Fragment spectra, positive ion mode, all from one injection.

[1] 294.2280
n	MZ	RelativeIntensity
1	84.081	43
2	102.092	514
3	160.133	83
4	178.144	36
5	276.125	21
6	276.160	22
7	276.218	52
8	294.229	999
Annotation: C14H32NO5+; most likely C14H31NO5 as [M+H]+. No structure assigned. (p = 0.94). Retention time: 2.9 min.
Annotated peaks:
- 294.229 C14H32NO5+ precursor
- 178.144 C8H20NO3+
- 160.133 C8H18NO2+
- 102.092 C5H12NO+
- 84.081 C5H10N+

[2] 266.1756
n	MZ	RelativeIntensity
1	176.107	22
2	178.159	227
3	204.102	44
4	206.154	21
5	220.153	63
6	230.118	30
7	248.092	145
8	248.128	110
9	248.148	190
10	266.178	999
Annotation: Unassigned. Retention time: 3.1 min.

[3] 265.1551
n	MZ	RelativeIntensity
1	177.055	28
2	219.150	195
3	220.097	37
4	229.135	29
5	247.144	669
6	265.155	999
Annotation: C14H21N2O3+; most likely C14H20N2O3 as [M+H]+. No structure assigned. (p = 0.94). Retention time: 3.2 min.
Annotated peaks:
- 265.155 C14H21N2O3+ precursor
- 247.144 C14H19N2O2+
- 220.097 C12H14NO3+
- 219.150 C13H19N2O+
- 177.055 C10H9O3+

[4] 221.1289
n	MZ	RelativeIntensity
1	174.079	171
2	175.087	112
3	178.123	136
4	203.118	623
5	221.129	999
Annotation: C12H17N2O2+; most likely C12H16N2O2 as [M+H]+. No structure assigned. (p = 0.91). Retention time: 3.3 min.
Annotated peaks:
- 221.129 C12H17N2O2+ precursor
- 203.118 C12H15N2O+
- 178.123 C11H16NO+
- 175.087 C10H11N2O+
- 174.079 C10H10N2O+•

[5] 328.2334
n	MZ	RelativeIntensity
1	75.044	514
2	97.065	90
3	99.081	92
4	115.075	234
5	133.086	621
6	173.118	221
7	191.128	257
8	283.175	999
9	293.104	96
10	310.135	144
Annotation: C14H34NO7+; most likely C14H30O7 as [M+NH4]+. No structure assigned. (p = 0.96). Retention time: 2.9 min.
Annotated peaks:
- 283.175 C12H27O7+
- 173.118 C9H17O3+
- 133.086 C6H13O3+
- 115.075 C6H11O2+
- 99.081 C6H11O+
- 97.065 C6H9O+
- 75.044 C3H7O2+

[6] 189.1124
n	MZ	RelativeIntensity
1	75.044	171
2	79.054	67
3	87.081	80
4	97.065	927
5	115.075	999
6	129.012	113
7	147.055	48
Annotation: Composition C9H17O4+; not identified further. (p = 1.00). Retention time: 3.1 min.
Annotated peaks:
- 115.075 C6H11O2+
- 97.065 C6H9O+
- 87.081 C5H11O+
- 79.054 C6H7+
- 75.044 C3H7O2+

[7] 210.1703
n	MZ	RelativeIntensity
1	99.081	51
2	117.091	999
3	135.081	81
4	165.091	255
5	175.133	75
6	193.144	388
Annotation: C9H24NO4+; most likely C9H20O4 as [M+NH4]+. No structure assigned. Class: Organooxygen compounds. (p = 0.93). Retention time: 3.3 min.
Annotated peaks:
- 193.144 C9H21O4+
- 175.133 C9H19O3+
- 117.091 C6H13O2+
- 99.081 C6H11O+
Possible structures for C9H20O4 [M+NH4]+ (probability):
- 3-[3-(3-hydroxypropoxy)propoxy]propan-1-ol, OCCCOCCCOCCCO, p=0.11
- none of these, p=0.89

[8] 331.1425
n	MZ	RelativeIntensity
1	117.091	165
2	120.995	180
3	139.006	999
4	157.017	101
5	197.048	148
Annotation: C12H27O8S+; most likely C12H26O8S as [M+H]+. No structure assigned. (p = 0.92). Retention time: 2.8 min.
Annotated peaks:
- 197.048 C6H13O5S+
- 157.017 C3H9O5S+
- 139.006 C3H7O4S+
- 120.995 C3H5O3S+
- 117.091 C6H13O2+
Possible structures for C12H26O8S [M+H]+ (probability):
- CC(O)COC(C)COC(C)COCC(O)CS(=O)(=O)O (in silico), p=0.06
- CC(CO)OCC(C)OCC(C)OCC(O)CS(=O)(=O)O (in silico), p=0.06
- none of these, p=0.88

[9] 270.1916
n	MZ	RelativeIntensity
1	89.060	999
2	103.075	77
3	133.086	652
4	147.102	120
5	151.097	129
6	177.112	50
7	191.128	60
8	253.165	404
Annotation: C11H28NO6+; most likely C11H24O6 as [M+NH4]+. No structure assigned. Class: Organooxygen compounds. (p = 0.98). Retention time: 3.1 min.
Annotated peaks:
- 253.165 C11H25O6+
- 191.128 C9H19O4+
- 177.112 C8H17O4+
- 151.097 C6H15O4+
- 147.102 C7H15O3+
- 133.086 C6H13O3+
- 103.075 C5H11O2+
- 89.060 C4H9O2+
Possible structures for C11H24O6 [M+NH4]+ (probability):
- CC(CO)OCCOCCOCCOCCO (in silico), p=0.10
- CC(O)COCCOCCOCCOCCO, p=0.10
- 2,5,8,11,14-Pentaoxahexadecan-16-ol, COCCOCCOCCOCCOCCO, p=0.07
- none of these, p=0.73

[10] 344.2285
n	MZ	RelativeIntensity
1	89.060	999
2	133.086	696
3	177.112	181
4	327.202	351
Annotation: heptaethylene glycol, OCCOCCOCCOCCOCCOCCOCCO; C14H30O8, [M+NH4]+. No standard was run. Class: Organooxygen compounds. (p = 0.96). Retention time: 3.3 min.
Annotated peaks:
- 327.202 C14H31O8+
- 177.112 C8H17O4+
- 133.086 C6H13O3+
- 89.060 C4H9O2+
Possible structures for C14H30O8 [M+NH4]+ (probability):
- heptaethylene glycol, OCCOCCOCCOCCOCCOCCOCCO, p=0.96
- none of these, p=0.04

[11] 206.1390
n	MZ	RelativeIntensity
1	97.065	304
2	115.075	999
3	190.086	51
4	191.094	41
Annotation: C9H20NO4+; most likely C9H16O4 as [M+NH4]+. No structure assigned. (p = 0.91). Retention time: 3.1 min.
Annotated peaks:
- 115.075 C6H11O2+
- 97.065 C6H9O+

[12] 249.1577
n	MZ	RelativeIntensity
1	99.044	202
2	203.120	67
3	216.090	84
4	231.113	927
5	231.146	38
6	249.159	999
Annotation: No annotation. Retention time: 3.0 min.

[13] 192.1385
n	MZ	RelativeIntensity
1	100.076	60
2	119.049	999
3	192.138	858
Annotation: Composition C12H18NO+; not identified further. Class: Benzene and substituted derivatives. (p = 1.00). Retention time: 2.7 min.
Annotated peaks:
- 192.138 C12H18NO+ precursor
- 119.049 C8H7O+
- 100.076 C5H10NO+

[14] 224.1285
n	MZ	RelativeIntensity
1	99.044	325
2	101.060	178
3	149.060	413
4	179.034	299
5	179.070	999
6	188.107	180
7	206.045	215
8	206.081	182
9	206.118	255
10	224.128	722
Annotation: Composition C12H18NO3+; not identified further. (p = 1.00). Retention time: 2.7 min.
Annotated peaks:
- 224.128 C12H18NO3+ precursor
- 206.118 C12H16NO2+
- 188.107 C12H14NO+
- 179.070 C10H11O3+
- 149.060 C9H9O2+
- 101.060 C5H9O2+
- 99.044 C5H7O2+

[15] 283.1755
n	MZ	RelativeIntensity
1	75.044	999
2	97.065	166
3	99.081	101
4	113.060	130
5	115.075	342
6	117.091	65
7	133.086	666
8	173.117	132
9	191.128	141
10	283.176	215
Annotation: C12H27O7+; most likely C12H26O7 as [M+H]+. No structure assigned. (p = 0.99). Retention time: 2.8 min.
Annotated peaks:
- 283.176 C12H27O7+ precursor
- 191.128 C9H19O4+
- 173.117 C9H17O3+
- 133.086 C6H13O3+
- 117.091 C6H13O2+
- 115.075 C6H11O2+
- 113.060 C6H9O2+
- 99.081 C6H11O+
- 97.065 C6H9O+
- 75.044 C3H7O2+

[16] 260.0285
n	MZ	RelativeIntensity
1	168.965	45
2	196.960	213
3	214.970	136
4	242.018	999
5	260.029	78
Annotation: C10H15BrNO2+; most likely C10H14BrNO2 as [M+H]+. No structure assigned. Class: Benzene and substituted derivatives. (p = 1.00). Retention time: 3.2 min.
Annotated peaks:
- 260.029 C10H15BrNO2+ precursor
- 242.018 C10H13BrNO+
- 214.970 C8H8BrO2+
- 196.960 C8H6BrO+
- 168.965 C7H6Br+
Possible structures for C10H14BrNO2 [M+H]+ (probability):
- CN(C)Cc1cc(Br)cc(CO)c1O (in silico), p=0.14
- none of these, p=0.86

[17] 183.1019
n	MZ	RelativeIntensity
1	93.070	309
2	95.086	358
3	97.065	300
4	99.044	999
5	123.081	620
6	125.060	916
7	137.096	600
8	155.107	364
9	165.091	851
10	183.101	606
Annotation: Composition C10H15O3+; not identified further. (p = 1.00). Retention time: 3.1 min.
Annotated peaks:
- 183.101 C10H15O3+ precursor
- 165.091 C10H13O2+
- 155.107 C9H15O2+
- 137.096 C9H13O+
- 125.060 C7H9O2+
- 123.081 C8H11O+
- 99.044 C5H7O2+
- 97.065 C6H9O+
- 95.086 C7H11+
- 93.070 C7H9+

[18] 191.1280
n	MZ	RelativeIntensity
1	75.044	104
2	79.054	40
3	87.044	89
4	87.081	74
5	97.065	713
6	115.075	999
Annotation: Composition C9H19O4+; not identified further. (p = 1.00). Retention time: 3.3 min.
Annotated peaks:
- 115.075 C6H11O2+
- 97.065 C6H9O+
- 87.081 C5H11O+
- 87.044 C4H7O2+
- 79.054 C6H7+
- 75.044 C3H7O2+

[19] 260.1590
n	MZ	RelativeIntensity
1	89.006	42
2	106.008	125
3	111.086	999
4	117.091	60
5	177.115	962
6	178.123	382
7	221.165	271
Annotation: Not annotated. Retention time: 2.9 min.

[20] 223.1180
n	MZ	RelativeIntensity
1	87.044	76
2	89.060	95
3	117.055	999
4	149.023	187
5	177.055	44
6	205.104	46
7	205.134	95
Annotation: C9H19O6+; most likely C9H18O6 as [M+H]+. No structure assigned. (p = 0.98). Retention time: 2.9 min.
Annotated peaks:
- 117.055 C5H9O3+
- 89.060 C4H9O2+
- 87.044 C4H7O2+

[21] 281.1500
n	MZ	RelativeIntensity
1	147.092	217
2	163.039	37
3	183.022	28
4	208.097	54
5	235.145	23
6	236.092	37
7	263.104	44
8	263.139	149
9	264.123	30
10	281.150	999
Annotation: Composition C14H21N2O4+; not identified further. (p = 0.94). Retention time: 3.0 min.
Annotated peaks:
- 281.150 C14H21N2O4+ precursor
- 264.123 C14H18NO4+
- 263.139 C14H19N2O3+
- 236.092 C12H14NO4+
- 208.097 C11H14NO3+
- 163.039 C9H7O3+
- 147.092 C9H11N2+

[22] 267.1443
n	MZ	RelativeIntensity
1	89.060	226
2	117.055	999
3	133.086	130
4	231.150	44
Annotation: C11H23O7+; most likely C11H22O7 as [M+H]+. No structure assigned. Class: Carboxylic acids and derivatives. (p = 1.00). Retention time: 3.4 min.
Annotated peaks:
- 133.086 C6H13O3+
- 117.055 C5H9O3+
- 89.060 C4H9O2+
Possible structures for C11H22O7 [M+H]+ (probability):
- COC(=O)COCCOCCOCCOCCO, p=0.37
- none of these, p=0.63

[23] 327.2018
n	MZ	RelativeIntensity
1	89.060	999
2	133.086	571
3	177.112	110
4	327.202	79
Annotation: Composition C14H31O8+; not identified further. Class: Organooxygen compounds. (p = 1.00). Retention time: 3.3 min.
Annotated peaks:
- 327.202 C14H31O8+ precursor
- 177.112 C8H17O4+
- 133.086 C6H13O3+
- 89.060 C4H9O2+

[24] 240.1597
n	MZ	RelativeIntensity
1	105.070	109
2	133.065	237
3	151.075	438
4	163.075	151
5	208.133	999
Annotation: C13H22NO3+; most likely C13H21NO3 as [M+H]+. No structure assigned. (p = 0.97). Retention time: 3.3 min.
Annotated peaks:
- 208.133 C12H18NO2+
- 163.075 C10H11O2+
- 151.075 C9H11O2+
- 105.070 C8H9+

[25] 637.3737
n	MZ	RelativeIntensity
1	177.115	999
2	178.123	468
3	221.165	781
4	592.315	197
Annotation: No confident match or formula. Retention time: 3.3 min.

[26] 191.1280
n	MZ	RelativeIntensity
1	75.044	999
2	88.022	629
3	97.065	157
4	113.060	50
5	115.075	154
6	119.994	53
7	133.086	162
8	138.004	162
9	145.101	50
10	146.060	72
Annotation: Composition C9H19O4+; not identified further. (p = 0.97). Retention time: 2.8 min.
Annotated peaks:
- 133.086 C6H13O3+
- 115.075 C6H11O2+
- 113.060 C6H9O2+
- 97.065 C6H9O+
- 75.044 C3H7O2+

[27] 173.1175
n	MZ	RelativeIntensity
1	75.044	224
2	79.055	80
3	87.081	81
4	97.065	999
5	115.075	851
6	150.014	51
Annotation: Composition C9H17O3+; not identified further. (p = 0.99). Retention time: 3.2 min.
Annotated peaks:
- 115.075 C6H11O2+
- 97.065 C6H9O+
- 87.081 C5H11O+
- 79.055 C6H7+
- 75.044 C3H7O2+

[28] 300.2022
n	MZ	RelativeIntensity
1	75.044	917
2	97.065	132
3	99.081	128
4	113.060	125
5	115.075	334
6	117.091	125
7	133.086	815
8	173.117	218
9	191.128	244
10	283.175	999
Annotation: C12H30NO7+; most likely C12H26O7 as [M+NH4]+. No structure assigned. (p = 1.00). Retention time: 2.8 min.
Annotated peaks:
- 283.175 C12H27O7+
- 191.128 C9H19O4+
- 173.117 C9H17O3+
- 133.086 C6H13O3+
- 117.091 C6H13O2+
- 115.075 C6H11O2+
- 113.060 C6H9O2+
- 99.081 C6H11O+
- 97.065 C6H9O+
- 75.044 C3H7O2+

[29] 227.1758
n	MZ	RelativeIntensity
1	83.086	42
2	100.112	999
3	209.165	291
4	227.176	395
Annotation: Composition C12H23N2O2+; not identified further. (p = 1.00). Retention time: 2.9 min.
Annotated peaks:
- 227.176 C12H23N2O2+ precursor
- 209.165 C12H21N2O+
- 100.112 C6H14N+
- 83.086 C6H11+

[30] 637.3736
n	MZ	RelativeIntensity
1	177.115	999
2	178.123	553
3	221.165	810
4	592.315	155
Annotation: Unassigned. Retention time: 3.2 min.

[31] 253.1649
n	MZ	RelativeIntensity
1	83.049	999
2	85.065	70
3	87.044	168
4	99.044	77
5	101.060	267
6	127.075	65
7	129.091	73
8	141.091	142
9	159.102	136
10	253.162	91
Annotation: Composition C11H25O6+; not identified further. (p = 0.97). Retention time: 2.9 min.
Annotated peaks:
- 253.162 C11H25O6+ precursor
- 159.102 C8H15O3+
- 141.091 C8H13O2+
- 129.091 C7H13O2+
- 127.075 C7H11O2+
- 101.060 C5H9O2+
- 99.044 C5H7O2+
- 87.044 C4H7O2+
- 85.065 C5H9O+
- 83.049 C5H7O+

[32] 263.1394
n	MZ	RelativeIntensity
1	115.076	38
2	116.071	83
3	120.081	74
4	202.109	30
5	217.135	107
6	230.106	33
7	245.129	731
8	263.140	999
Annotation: C14H19N2O3+; most likely C14H18N2O3 as [M+H]+. No structure assigned. (p = 0.71). Retention time: 3.3 min.
Annotated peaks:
- 263.140 C14H19N2O3+ precursor
- 245.129 C14H17N2O2+
- 120.081 C8H10N+
- 116.071 C5H10NO2+
- 115.076 C6H11O2+

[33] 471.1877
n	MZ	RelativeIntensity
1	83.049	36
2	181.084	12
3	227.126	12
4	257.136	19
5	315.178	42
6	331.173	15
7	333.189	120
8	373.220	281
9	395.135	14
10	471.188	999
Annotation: No confident match or formula. Retention time: 3.4 min.

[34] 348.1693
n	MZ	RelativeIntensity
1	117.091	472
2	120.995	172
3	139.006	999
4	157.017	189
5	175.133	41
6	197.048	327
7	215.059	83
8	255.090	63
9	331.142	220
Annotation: C12H30NO8S+; most likely C12H26O8S as [M+NH4]+. No structure assigned. (p = 0.94). Retention time: 3.0 min.
Annotated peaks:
- 331.142 C12H27O8S+
- 255.090 C9H19O6S+
- 215.059 C6H15O6S+
- 175.133 C9H19O3+
- 157.017 C3H9O5S+
- 139.006 C3H7O4S+
- 120.995 C3H5O3S+
- 117.091 C6H13O2+
Possible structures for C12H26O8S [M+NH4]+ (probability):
- CC(O)COC(C)COC(C)COCC(O)CS(=O)(=O)O (in silico), p=0.05
- CC(CO)OCC(C)OCC(C)OCC(O)CS(=O)(=O)O (in silico), p=0.05
- none of these, p=0.90

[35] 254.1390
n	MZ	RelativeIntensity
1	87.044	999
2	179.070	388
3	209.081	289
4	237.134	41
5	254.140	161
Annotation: Composition C13H20NO4+; not identified further. (p = 0.94). Retention time: 3.3 min.
Annotated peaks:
- 254.140 C13H20NO4+ precursor
- 209.081 C11H13O4+
- 179.070 C10H11O3+
- 87.044 C4H7O2+

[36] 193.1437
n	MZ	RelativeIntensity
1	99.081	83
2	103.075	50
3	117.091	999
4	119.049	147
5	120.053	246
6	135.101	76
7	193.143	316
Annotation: C9H21O4+; most likely C9H20O4 as [M+H]+. No structure assigned. Class: Organooxygen compounds. (p = 0.97). Retention time: 3.1 min.
Annotated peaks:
- 193.143 C9H21O4+ precursor
- 135.101 C6H15O3+
- 117.091 C6H13O2+
- 103.075 C5H11O2+
- 99.081 C6H11O+
Possible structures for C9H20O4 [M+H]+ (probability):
- 3-[3-(3-hydroxypropoxy)propoxy]propan-1-ol, OCCCOCCCOCCCO, p=0.06
- 1-[2-(2-hydroxypropoxy)propoxy]propan-2-ol, CC(O)COCC(C)OCC(C)O, p=0.06
- 2-[2-(2-hydroxypropoxy)propoxy]propan-1-ol, CC(O)COC(C)COC(C)CO, p=0.04
- 2-[1-(2-hydroxypropoxy)propan-2-yloxy]propan-1-ol, CC(O)COCC(C)OC(C)CO, p=0.04
- none of these, p=0.80

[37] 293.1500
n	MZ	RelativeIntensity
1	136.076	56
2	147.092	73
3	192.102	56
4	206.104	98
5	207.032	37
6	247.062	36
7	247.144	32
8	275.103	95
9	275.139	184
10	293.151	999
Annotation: Composition C15H21N2O4+; not identified further. (p = 0.99). Retention time: 3.2 min.
Annotated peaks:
- 293.151 C15H21N2O4+ precursor
- 275.139 C15H19N2O3+
- 247.144 C14H19N2O2+
- 206.104 C11H14N2O2+•
- 192.102 C11H14NO2+
- 147.092 C9H11N2+
- 136.076 C8H10NO+

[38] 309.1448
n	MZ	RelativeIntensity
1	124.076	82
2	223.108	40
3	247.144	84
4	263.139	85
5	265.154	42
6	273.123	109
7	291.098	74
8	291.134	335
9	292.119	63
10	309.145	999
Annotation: Composition C15H21N2O5+; not identified further. (p = 0.99). Retention time: 2.8 min.
Annotated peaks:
- 309.145 C15H21N2O5+ precursor
- 292.119 C15H18NO5+
- 291.134 C15H19N2O4+
- 273.123 C15H17N2O3+
- 265.154 C14H21N2O3+
- 263.139 C14H19N2O3+
- 247.144 C14H19N2O2+
- 223.108 C11H15N2O3+
- 124.076 C7H10NO+

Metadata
Source given for the study: environmental samples
Mass spectrometer: Q Exactive
Preparation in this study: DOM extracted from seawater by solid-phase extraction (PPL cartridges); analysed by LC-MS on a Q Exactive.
Sample: method: Q Exactive LC-MS; material: coral reef seawater dissolved organic matter; setting: coral reef; extract: solid-phase extraction (PPL)
Study: DOM - Curacao Coral Reef
